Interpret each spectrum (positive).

{"spectrum_id": 1, "parent_mz": 316.1393, "charge_state": "1+", "m_z": [116.0712,173.1291,238.0718,142.0504,155.0903,72.0816,154.0867,316.1410,86.0972,201.1240,70.0660,192.0660,257.1139,217.1191,239.1028,221.0929,128.1075,130.0504,161.0715,164.0711,114.0556,109.0290], "abundance": [1000,458,454,385,339,327,274,269,226,205,201,201,182,179,176,159,158,158,122,100,86,84], "annotation": ["C5H10NO2+","","C11H12NO5+ loss of C3H10O2","C6H8NO3+ loss of C8H14O4","","C4H10N+","C8H12NO2+ loss of C6H10O5","C14H22NO7+ (precursor)","C5H12N+","","C4H8N+","","","","","","C7H14NO+ loss of C7H8O6","C5H8NO3+ loss of C9H14O4","","C9H10NO2+ loss of C5H12O5","C5H8NO2+","C6H5O2+"]}
Result: Composition C14H22NO7+; not identified further. This ion alone may not settle the call. Confidence 0.91. Observed at 336 s.

{"spectrum_id": 2, "parent_mz": 219.0763, "charge_state": "1+", "m_z": [201.0663,173.0715,219.0772,145.0764,132.1023,60.0452,173.1286,189.0664,146.0605,202.0698,86.0972], "abundance": [1000,490,174,75,54,50,48,46,45,40,34], "annotation": ["C11H9N2O2+ loss of H2O","C10H9N2O+ loss of CH2O2","C11H11N2O3+ (precursor)","C9H9N2+ loss of C2H2O3","","C2H6NO+ loss of C9H5NO2","","C10H9N2O2+ loss of CH2O","C9H8NO+ loss of C2H3NO2","",""]}
Result: C11H11N2O3+; most likely C11H10N2O3 as [M+H]+. No structure assigned. Confidence 0.95. Observed at 336 s.

{"spectrum_id": 3, "parent_mz": 373.2077, "charge_state": "1+", "m_z": [72.0816,185.0927,157.0977,70.0660,197.1289,286.1774,169.1342,284.1614,189.1240,227.1032,211.1084,97.0292,240.1793,86.0971,355.1539,245.1144,356.1346,116.0712,85.0292,242.1023,193.0980,81.0344], "abundance": [1000,683,640,530,199,189,136,123,123,93,92,87,81,78,76,74,60,49,45,42,40,37], "annotation": ["C4H10N+","C8H13N2O3+ loss of C8H16N2O3","C7H13N2O2+","C4H8N+","C10H17N2O2+ loss of C6H12N2O4","C13H24N3O4+ loss of C3H5NO2","C9H17N2O+","C13H22N3O4+ loss of C3H7NO2","C8H17N2O3+ loss of C8H12N2O3","C10H15N2O4+ loss of C6H14N2O2","C10H15N2O3+ loss of C6H14N2O3","C5H5O2+","","C5H12N+","","C10H17N2O5+ loss of C6H12N2O","","C5H10NO2+","C4H5O2+","","",""]}
Result: C16H29N4O6+; most likely C16H28N4O6 as [M+H]+. No structure assigned. Likely class: Polypeptides. Confidence 1.00. Observed at 336 s.
Chance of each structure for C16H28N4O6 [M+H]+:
  CC(NC(=O)C(NC(=O)C1CCCN1C(=O)C(N)CO)C(C)C)C(=O)O (in silico) (18%)
  other (82%)

{"spectrum_id": 4, "parent_mz": 320.1127, "charge_state": "1+", "m_z": [166.0504,320.1143,167.0581,153.0552,152.0709,302.1018,194.0817,137.0601,140.0347,166.0838,70.0660,242.0820,120.0815,163.0757,193.0739,260.0914,176.0709], "abundance": [1000,845,258,115,80,77,66,58,46,39,36,31,25,24,23,21,20], "annotation": ["C8H8NO3+ loss of C8H10O3","C16H18NO6+ (precursor)","C8H9NO3+•","C8H9O3+ loss of C8H9NO3","C8H10NO2+ loss of C8H8O4","","C10H12NO3+ loss of C6H6O3","C8H9O2+ loss of C8H9NO4","C6H6NO3+ loss of C10H12O3","","","","","","","",""]}
Result: Composition C16H18NO6+; not identified further. Confidence 1.00. Observed at 337 s.

{"spectrum_id": 5, "parent_mz": 324.1552, "charge_state": "1+", "m_z": [324.1565,207.1134,136.0398,229.1192,130.0868,253.1187,221.1293,306.1346,70.0659,235.1082,163.0869,196.1095,96.0451,84.0815,162.0556,110.0715,307.1309,72.0817,86.0973,116.0712,81.0340,183.1131], "abundance": [1000,863,181,164,146,121,114,92,87,80,57,57,51,41,40,36,34,34,33,33,31,28], "annotation": ["C15H22N3O5+ (precursor)","C11H15N2O2+ loss of C4H7NO3","C7H6NO2+ loss of C8H16N2O3","C10H17N2O4+ loss of C5H5NO","C6H12NO2+ loss of C9H10N2O3","C12H17N2O4+ loss of C3H5NO","C12H17N2O2+ loss of C3H5NO3","","C4H8N+","C12H15N2O3+ loss of C3H7NO2","C9H11N2O+ loss of C6H11NO4","C9H14N3O2+ loss of C6H8O3","C5H6NO+","C5H10N+","C9H8NO2+ loss of C6H14N2O3","C5H8N3+","","","","","",""]}
Result: Composition C15H22N3O5+; not identified further. Confidence 0.93. Observed at 337 s.

{"spectrum_id": 6, "parent_mz": 697.2772, "charge_state": "1+", "m_z": [138.0555,204.0872,148.0609,126.0555,168.0659,186.0766,301.1411,144.0661,70.0660,245.1144,84.0452,329.1360,291.1204,102.0557,226.1192,116.0708,110.0718,222.0976,227.1037,130.0500,97.0291,246.1166], "abundance": [1000,869,781,707,536,534,253,243,158,154,147,98,85,84,80,78,53,46,44,42,42,39], "annotation": ["C7H8NO2+","C8H14NO5+","C5H10NO4+","C6H8NO2+","C8H10NO3+","C8H12NO4+","C13H21N2O6+","C6H10NO3+","C4H8N+","C10H17N2O5+","C4H6NO+","C14H21N2O7+","C11H19N2O7+","C4H8NO2+","C10H16N3O3+","C5H10NO2+","C5H8N3+","C8H16NO6+","C10H15N2O4+","C5H8NO3+","C5H5O2+",""]}
Result: Composition C27H45N4O17+; not identified further. Confidence 0.92. Observed at 337 s.

{"spectrum_id": 7, "parent_mz": 407.2283, "charge_state": "1+", "m_z": [70.0660,213.1236,126.0555,310.1772,156.0773,244.1302,195.1131,270.1451,144.1024,310.1475,110.0719,98.0607,116.0711,213.0985,145.1061,167.1187,86.0972,233.1293,147.0767,136.0763,173.0925,198.0931], "abundance": [1000,819,540,489,471,389,354,342,245,241,205,203,170,166,142,141,137,117,112,105,102,91], "annotation": ["C4H8N+","C10H17N2O3+ loss of C10H14N2O2","C6H8NO2+","C15H24N3O4+ loss of C5H7NO","C6H10N3O2+","C10H18N3O4+ loss of C10H13NO","C10H15N2O2+","C12H20N3O4+ loss of C8H11NO","C7H14NO2+","","C5H8N3+","C5H8NO+","C5H10NO2+","C8H13N4O3+ loss of C12H18O2","","C9H15N2O+","C5H12N+","C13H17N2O2+ loss of C7H14N2O3","C5H11N2O3+","C8H10NO+","C7H13N2O3+","C13H12NO+"]}
Result: C20H31N4O5+; most likely C20H30N4O5 as [M+H]+. No structure assigned. Confidence 0.99. Observed at 337 s.
Chance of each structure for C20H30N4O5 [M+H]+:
  O=C(O)C1CCCN1C(=O)C1CCCN1C(=O)C1CCCN1C(=O)C1CCCN1 (in silico) (10%)
  other (90%)

{"spectrum_id": 8, "parent_mz": 275.1600, "charge_state": "1+", "m_z": [138.0553,144.0660,126.0555,168.0660,230.1393,111.0446,186.0766,98.0607,84.0452,86.0972,159.1216,258.1369,166.0869,70.0660,212.1290,81.0342,139.0590,158.1179,231.1503,96.0451,127.0396,109.0291], "abundance": [1000,246,220,175,171,101,78,57,53,53,51,47,47,40,38,33,33,32,28,25,25,24], "annotation": ["C7H8NO2+ loss of C5H15NO3","C6H10NO3+ loss of C6H13NO2","C6H8NO2+ loss of C6H15NO3","","C11H20NO4+ loss of CH3NO","C6H7O2+ loss of C6H16N2O3","C8H12NO4+ loss of C4H11NO","C5H8NO+ loss of C7H15NO4","C4H6NO+ loss of C8H17NO4","C5H12N+ loss of C7H11NO5","","","C9H12NO2+ loss of C3H11NO3","","","","","","","","",""]}
Result: Composition C12H23N2O5+; not identified further. Confidence 0.96. Observed at 338 s.

{"spectrum_id": 9, "parent_mz": 486.2557, "charge_state": "1+", "m_z": [244.1299,70.0659,147.0769,227.1033,86.0971,324.1091,215.1399,373.1727,293.1864,72.0816,110.0719,486.2593,84.0818,84.0451,130.0503,102.0557,258.1091,116.0714,156.0772,181.0977,129.1026,468.1614], "abundance": [1000,386,363,172,145,118,110,96,90,89,79,69,64,56,54,49,46,46,44,44,43,40], "annotation": ["C10H18N3O4+","C4H8N+","C5H11N2O3+","C10H15N2O4+","C5H12N+","C15H18NO7+ loss of C6H18N4O","C10H19N2O3+","C15H25N4O7+ loss of C6H11NO","C16H25N2O3+ loss of C5H11N3O5","C4H10N+","C5H8N3+","C21H36N5O8+ (precursor)","C5H10N+","C4H6NO+","C5H8NO3+","C4H8NO2+","C10H16N3O5+","C5H10NO2+","C6H10N3O2+","C9H13N2O2+","C6H13N2O+",""]}
Result: C21H36N5O8+; most likely C21H35N5O8 as [M+H]+. No structure assigned. Confidence 0.99. Observed at 338 s.

{"spectrum_id": 10, "parent_mz": 317.1706, "charge_state": "1+", "m_z": [239.1028,86.0972,210.1131,299.1243,272.1499,235.1085,167.0456,257.1137,221.0927,299.1614,70.0659,193.0977,132.1024,161.0715,116.0711,281.1501,212.1286,253.1187,281.1138,239.0747,194.1177,240.1261], "abundance": [1000,889,693,465,378,336,276,273,266,250,235,233,226,204,201,194,192,182,178,172,170,152], "annotation": ["C11H15N2O4+ loss of C3H10O2","C5H12N+","C11H16NO3+ loss of C3H9NO3","","C13H22NO5+ loss of CH3NO","C12H15N2O3+ loss of C2H10O3","C7H7N2O3+ loss of C7H18O3","C11H17N2O5+ loss of C3H8O","C11H13N2O3+ loss of C3H12O3","C14H23N2O5+ loss of H2O","C4H8N+","","C6H14NO2+ loss of C8H11NO4","C9H9N2O+ loss of C5H16O5","C5H10NO2+","C14H21N2O4+ loss of 2 H2O","C11H18NO3+ loss of C3H7NO3","C12H17N2O4+ loss of C2H8O2","","","C11H16NO2+ loss of C3H9NO4",""]}
Result: Composition C14H25N2O6+; not identified further. Confidence 0.99. Observed at 338 s.

{"spectrum_id": 11, "parent_mz": 260.1604, "charge_state": "1+", "m_z": [86.0971,157.1339,148.0608,158.1180,147.0769,229.1104,171.1131,144.1023,214.1444,189.1236,70.0659,69.0706,185.1290,110.0719], "abundance": [1000,209,58,48,42,39,39,32,31,30,27,26,23,20], "annotation": ["C5H12N+ loss of C6H10N2O4","C8H17N2O+ loss of C3H5NO3","C5H10NO4+ loss of C6H12N2","C8H16NO2+ loss of C3H6N2O2","C5H11N2O3+ loss of C6H11NO","","","","","","","","",""]}
Result: C11H22N3O4+; most likely C11H21N3O4 as [M+H]+. No structure assigned. Confidence 0.94. Observed at 338 s.
Chance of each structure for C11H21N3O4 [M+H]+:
  Ala-Leu-Gly, CC(C)CC(NC(=O)C(C)N)C(=O)NCC(=O)O (34%)
  Ala-Ile-Gly, CCC(C)C(NC(=O)C(C)N)C(=O)NCC(=O)O (7%)
  other (59%)

{"spectrum_id": 12, "parent_mz": 318.1548, "charge_state": "1+", "m_z": [210.1132,86.0972,272.1500,132.1024,212.1289,318.1558,240.1250,88.0401,194.1181,164.1075,144.1024,72.0816,127.0396,143.0582,187.0603,300.1458,185.1656,85.0292,258.1349,70.0659,81.0343,97.0291], "abundance": [1000,626,515,298,297,229,224,220,213,185,153,139,135,129,116,115,106,105,98,91,87,82], "annotation": ["C11H16NO3+ loss of C3H8O4","C5H12N+","C13H22NO5+ loss of CH2O2","C6H14NO2+ loss of C8H10O5","C11H18NO3+ loss of C3H6O4","C14H24NO7+ (precursor)","C12H18NO4+ loss of C2H6O3","C3H6NO2+","C11H16NO2+ loss of C3H8O5","C10H14NO+ loss of C4H10O6","C7H14NO2+ loss of C7H10O5","C4H10N+","C6H7O3+ loss of C8H17NO4","","C8H11O5+ loss of C6H13NO2","C14H22NO6+ loss of H2O","","C4H5O2+","C12H20NO5+ loss of C2H4O2","C4H8N+","C5H5O+","C5H5O2+"]}
Result: C14H24NO7+; most likely C14H23NO7 as [M+H]+. No structure assigned. Confidence 0.81. Observed at 340 s.

{"spectrum_id": 13, "parent_mz": 387.1878, "charge_state": "1+", "m_z": [173.0925,70.0659,86.0972,187.1446,130.0867,142.1232,215.1398,274.1408,185.0930,303.1348], "abundance": [1000,244,136,125,72,42,39,35,24,20], "annotation": ["C7H13N2O3+","C4H8N+","C5H12N+","C9H19N2O2+","C6H12NO2+","C8H16NO+","","","",""]}
Result: C16H27N4O7+; most likely C16H26N4O7 as [M+H]+. No structure assigned. Confidence 0.91. Observed at 340 s.

{"spectrum_id": 14, "parent_mz": 316.1026, "charge_state": "1+", "m_z": [142.0504,238.0718,192.0662,70.0660,130.0503,226.1197,114.0555,86.0972,164.0711,84.0452,109.0291,215.1398,116.0713,127.0395,154.0867,97.0292,155.0916,298.1349,72.0817,81.0343,239.1036,210.0769], "abundance": [1000,957,477,387,303,254,246,235,234,222,210,205,201,192,173,167,143,139,137,124,123,113], "annotation": ["C6H8NO3+ loss of C7H10O5","C11H12NO5+ loss of C2H6O3","C10H10NO3+ loss of C3H8O5","C4H8N+","C5H8NO3+ loss of C8H10O5","","C5H8NO2+","C5H12N+","C9H10NO2+ loss of C4H8O6","C4H6NO+","C6H5O2+","","C5H10NO2+","C6H7O3+ loss of C7H11NO5","C8H12NO2+ loss of C5H6O6","C5H5O2+","","","C4H10N+","C5H5O+","","C10H12NO4+ loss of C3H6O4"]}
Result: Composition C13H18NO8+; not identified further. Confidence 0.98. Observed at 340 s.

{"spectrum_id": 15, "parent_mz": 263.1026, "charge_state": "1+", "m_z": [263.1033,132.0812,120.0813,144.0813,246.1132,162.0917,105.0705,91.0550,134.0968,156.0796,186.0918,85.0292,168.1021,204.1025,174.0918,86.0972,70.0659,130.0656,97.0292,127.0396,228.1024,69.0343], "abundance": [1000,711,451,277,206,200,126,126,110,98,97,76,76,75,74,72,65,64,58,58,55,43], "annotation": ["C13H15N2O4+ (precursor)","C9H10N+ loss of C4H5NO4","C8H10N+ loss of C5H5NO4","C10H10N+ loss of C3H5NO4","","C10H12NO+ loss of C3H3NO3","C8H9+ loss of C5H6N2O4","C7H7+ loss of C6H8N2O4","C9H12N+ loss of C4H3NO4","","C12H12NO+ loss of CH3NO3","C4H5O2+ loss of C9H10N2O2","","C12H14NO2+ loss of CHNO2","C11H12NO+ loss of C2H3NO3","","C4H8N+ loss of C9H7NO4","C9H8N+ loss of C4H7NO4","C5H5O2+ loss of C8H10N2O2","C6H7O3+ loss of C7H8N2O","","C4H5O+ loss of C9H10N2O3"]}
Result: C13H15N2O4+; most likely C13H14N2O4 as [M+H]+. No structure assigned. Confidence 0.75. Observed at 340 s.
Chance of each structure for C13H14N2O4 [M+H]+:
  2-(1H-indol-3-ylmethylamino)butanedioic acid, O=C(O)CC(NCc1c[nH]c2ccccc12)C(=O)O (15%)
  other (85%)

{"spectrum_id": 16, "parent_mz": 467.2149, "charge_state": "1+", "m_z": [70.0660,136.0763,199.1084,304.1513,233.1296,235.1443,261.1242,207.0980,74.0609,110.0717,84.0450,171.1140,181.0975,72.0817,86.0971,209.0932,144.1025,195.1127,81.0340,116.0711,189.0882,102.0556], "abundance": [1000,487,466,389,241,195,170,128,127,121,120,102,94,92,91,87,83,76,71,71,71,70], "annotation": ["C4H8N+","C8H10NO+","C9H15N2O3+","C12H22N3O6+ loss of C9H9NO2","C13H17N2O2+","C13H19N2O2+","C14H17N2O3+","C7H15N2O5+","C3H8NO+","C5H8N3+","C4H6NO+","C8H15N2O2+","C9H13N2O2+","C4H10N+","C5H12N+","C10H13N2O3+","C7H14NO2+","C10H15N2O2+","C5H5O+","C5H10NO2+","C7H13N2O4+","C4H8NO2+"]}
Result: C21H31N4O8+; most likely C21H30N4O8 as [M+H]+. No structure assigned. Confidence 1.00. Observed at 341 s.

{"spectrum_id": 17, "parent_mz": 266.1033, "charge_state": "1+", "m_z": [99.0811,112.0763,163.0758,126.0555,141.0915,86.0608,195.0898,266.1009,206.1183,70.0659,152.0573,87.0448,248.1315,207.0660,98.0607,147.0809,107.0497,137.0604,248.0920,81.0342,194.0819,108.0529], "abundance": [1000,835,830,797,607,583,570,408,404,391,389,265,251,247,232,177,166,161,144,139,122,118], "annotation": ["C6H11O+ loss of C7H5NO4","C6H10NO+ loss of C7H6O4","C10H11O2+ loss of C3H5NO3","C6H8NO2+ loss of C7H8O3","C8H13O2+ loss of C5H3NO3","C4H8NO+ loss of C9H8O4","C10H13NO3+•","C13H16NO5+ (precursor)","","C4H8N+ loss of C9H8O5","","C4H7O2+ loss of C9H9NO3","","C11H11O4+ loss of C2H5NO","C5H8NO+ loss of C8H8O4","C10H11O+ loss of C3H5NO4","C7H7O+ loss of C6H9NO4","C8H9O2+ loss of C5H7NO3","C13H14NO4+ loss of H2O","C5H5O+ loss of C8H11NO4","C10H12NO3+ loss of C3H4O2",""]}
Result: Composition C13H16NO5+; not identified further. Confidence 0.97. Observed at 341 s.

{"spectrum_id": 18, "parent_mz": 274.1758, "charge_state": "1+", "m_z": [86.0972,158.1180,157.1340,173.0927,243.0897,161.0926,70.0660,185.1289,130.0867,131.0902,130.0501,116.0712,228.1036,97.0291,171.1136,166.0868,112.0762,84.0452,168.0661,244.0949,72.0816,229.1556], "abundance": [1000,478,338,312,276,208,182,143,142,95,89,88,82,77,60,58,56,55,52,50,49,46], "annotation": ["C5H12N+ loss of C7H12N2O4","C8H16NO2+ loss of C4H8N2O2","C8H17N2O+ loss of C4H7NO3","C7H13N2O3+ loss of C5H11NO","","C6H13N2O3+ loss of C6H11NO","C4H8N+","C9H17N2O2+ loss of C3H7NO2","C6H12NO2+ loss of C6H12N2O2","","C5H8NO3+ loss of C7H16N2O","C5H10NO2+ loss of C7H14N2O2","","C5H5O2+ loss of C7H19N3O2","C8H15N2O2+ loss of C4H9NO2","C9H12NO2+ loss of C3H12N2O2","C6H10NO+ loss of C6H14N2O3","C4H6NO+ loss of C8H18N2O3","","","C4H10N+","C11H21N2O3+ loss of CH3NO"]}
Result: C12H24N3O4+; most likely C12H23N3O4 as [M+H]+. No structure assigned. Confidence 0.98. Observed at 341 s.

{"spectrum_id": 19, "parent_mz": 361.1603, "charge_state": "1+", "m_z": [229.1191,151.0870,193.0976,211.1083,73.0292,72.0816,199.1080,86.0972,57.0344,181.0976,70.0660,61.0293,115.0396,97.0291,201.1232,85.0291,175.0873,149.0708,295.1660,215.1398,157.0976], "abundance": [1000,329,291,272,220,94,91,80,80,61,38,37,35,34,30,29,26,23,22,22,22], "annotation": ["C10H17N2O4+ loss of C5H8O4","C8H11N2O+","C10H13N2O2+ loss of C5H12O6","C10H15N2O3+ loss of C5H10O5","C3H5O2+","C4H10N+","C9H15N2O3+ loss of C6H10O5","C5H12N+","C3H5O+","C9H13N2O2+ loss of C6H12O6","","","","","","","","","","",""]}
Result: Ion formula probably C15H25N2O8+. Confidence 0.56. Observed at 341 s.

{"spectrum_id": 20, "parent_mz": 344.1815, "charge_state": "1+", "m_z": [116.0711,70.0659,72.0816,201.1239,169.1340,173.0926,174.0962,229.1187,227.1033,344.1794,183.1499,117.0748,102.0557,197.1288,154.0869,200.0922,86.0972,247.1296,209.0924,181.0972,143.1184,326.1228], "abundance": [1000,709,666,583,451,344,293,194,146,129,123,100,100,100,98,97,81,61,58,58,55,52], "annotation": ["C5H10NO2+","C4H8N+","C4H10N+","C9H17N2O3+ loss of C6H9NO3","C9H17N2O+ loss of C6H9NO5","C7H13N2O3+ loss of C8H13NO3","","C10H17N2O4+ loss of C5H9NO2","C10H15N2O4+ loss of C5H11NO2","C15H26N3O6+ (precursor)","C10H19N2O+ loss of C5H7NO5","","C4H8NO2+","C10H17N2O2+ loss of C5H9NO4","C8H12NO2+ loss of C7H14N2O4","C9H14NO4+ loss of C6H12N2O2","C5H12N+","C10H19N2O5+ loss of C5H7NO","C10H13N2O3+ loss of C5H13NO3","C9H13N2O2+ loss of C6H13NO4","C7H15N2O+",""]}
Result: C15H26N3O6+; most likely C15H25N3O6 as [M+H]+. No structure assigned. Confidence 0.86. Observed at 342 s.

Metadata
Source given for the study: cereal vinegar sediment (food)
MS platform: Q Exactive HF-X
Extract: 80% methanol
Material: cereal vinegar sediment
Method: positive mode, HSS T3, Q Exactive HF-X
Project: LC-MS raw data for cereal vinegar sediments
